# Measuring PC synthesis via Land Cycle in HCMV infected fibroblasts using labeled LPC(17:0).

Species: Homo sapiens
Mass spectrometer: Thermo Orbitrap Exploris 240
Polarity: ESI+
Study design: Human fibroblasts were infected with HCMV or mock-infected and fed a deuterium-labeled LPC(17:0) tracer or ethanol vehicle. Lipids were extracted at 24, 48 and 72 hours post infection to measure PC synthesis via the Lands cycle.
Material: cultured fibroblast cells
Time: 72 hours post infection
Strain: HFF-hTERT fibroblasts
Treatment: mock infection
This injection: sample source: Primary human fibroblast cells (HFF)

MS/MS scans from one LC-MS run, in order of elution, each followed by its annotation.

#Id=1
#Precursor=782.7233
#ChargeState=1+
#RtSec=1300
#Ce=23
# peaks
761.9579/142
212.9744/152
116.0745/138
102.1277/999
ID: The ion is C48H96NO6+. Estimated probability 0.96.

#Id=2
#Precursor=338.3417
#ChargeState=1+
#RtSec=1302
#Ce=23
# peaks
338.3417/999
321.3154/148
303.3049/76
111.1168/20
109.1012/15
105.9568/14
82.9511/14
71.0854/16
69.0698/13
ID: The ion is C22H44NO+. Class: Fatty Acyls. Estimated probability 1.00.
Annotated peaks: m/z 69.0698 C5H9+; m/z 71.0854 C5H11+; m/z 109.1012 C8H13+; m/z 111.1168 C8H15+; m/z 303.3049 C22H39+ (loss of H2O + NH3); m/z 321.3154 C22H41O+ (loss of NH3); m/z 338.3417 precursor

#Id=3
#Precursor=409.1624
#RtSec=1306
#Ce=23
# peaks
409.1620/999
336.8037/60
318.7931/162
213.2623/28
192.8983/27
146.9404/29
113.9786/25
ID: No confident match or formula.

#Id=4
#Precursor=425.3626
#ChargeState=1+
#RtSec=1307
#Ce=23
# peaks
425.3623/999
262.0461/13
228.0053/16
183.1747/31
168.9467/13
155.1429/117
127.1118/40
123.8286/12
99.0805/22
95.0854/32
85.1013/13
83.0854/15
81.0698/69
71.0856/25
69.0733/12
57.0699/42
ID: The ion is C26H49O4+. May be an in-source fragment. Estimated probability 1.00.
Annotated peaks: m/z 57.0699 C4H9+; m/z 71.0856 C5H11+; m/z 81.0698 C6H9+; m/z 83.0854 C6H11+; m/z 85.1013 C6H13+; m/z 95.0854 C7H11+; m/z 99.0805 C6H11O+; m/z 127.1118 C8H15O+; m/z 155.1429 C10H19O+; m/z 183.1747 C12H23O+; m/z 425.3623 precursor

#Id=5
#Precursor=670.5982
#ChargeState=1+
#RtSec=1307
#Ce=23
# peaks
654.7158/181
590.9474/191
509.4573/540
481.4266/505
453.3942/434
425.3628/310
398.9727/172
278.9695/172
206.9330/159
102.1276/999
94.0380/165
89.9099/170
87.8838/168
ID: The ion is C40H80NO6+. Class: Glycerolipids. Estimated probability 0.99.
Annotated peaks: m/z 425.3628 C26H49O4+; m/z 453.3942 C28H53O4+; m/z 509.4573 C32H61O4+ (loss of C8H19NO2)

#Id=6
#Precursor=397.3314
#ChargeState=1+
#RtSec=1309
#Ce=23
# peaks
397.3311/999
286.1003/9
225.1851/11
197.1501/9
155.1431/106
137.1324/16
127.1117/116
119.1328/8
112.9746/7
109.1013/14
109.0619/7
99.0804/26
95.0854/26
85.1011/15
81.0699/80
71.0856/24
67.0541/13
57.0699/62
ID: The ion is C24H45O4+. Class: Fatty Acyls. Estimated probability 0.99.
Annotated peaks: m/z 57.0699 C4H9+; m/z 67.0541 C5H7+; m/z 71.0856 C5H11+; m/z 81.0699 C6H9+; m/z 85.1011 C6H13+; m/z 95.0854 C7H11+; m/z 99.0804 C6H11O+; m/z 109.1013 C8H13+; m/z 127.1117 C8H15O+; m/z 137.1324 C10H17+; m/z 155.1431 C10H19O+; m/z 225.1851 C14H25O2+ (loss of C10H20O2); m/z 397.3311 precursor

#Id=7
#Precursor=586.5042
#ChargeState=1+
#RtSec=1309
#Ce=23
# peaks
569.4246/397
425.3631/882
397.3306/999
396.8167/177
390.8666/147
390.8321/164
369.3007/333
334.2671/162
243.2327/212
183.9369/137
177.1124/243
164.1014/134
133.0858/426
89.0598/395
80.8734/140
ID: Ion formula probably C34H68NO6+.
Annotated peaks: m/z 243.2327 C15H31O2+; m/z 369.3007 C22H41O4+; m/z 397.3306 C24H45O4+ (loss of C10H23NO2); m/z 425.3631 C26H49O4+ (loss of C8H19NO2)

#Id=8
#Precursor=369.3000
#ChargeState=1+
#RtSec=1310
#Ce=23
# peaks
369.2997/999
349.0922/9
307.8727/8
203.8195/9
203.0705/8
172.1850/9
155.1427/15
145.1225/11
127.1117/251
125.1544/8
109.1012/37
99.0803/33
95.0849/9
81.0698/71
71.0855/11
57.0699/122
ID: The ion is C22H41O4+. Class: Fatty Acyls. Estimated probability 1.00.
Annotated peaks: m/z 57.0699 C4H9+; m/z 71.0855 C5H11+; m/z 81.0698 C6H9+; m/z 99.0803 C6H11O+; m/z 109.1012 C8H13+; m/z 127.1117 C8H15O+; m/z 145.1225 C8H17O2+; m/z 155.1427 C10H19O+; m/z 369.2997 precursor
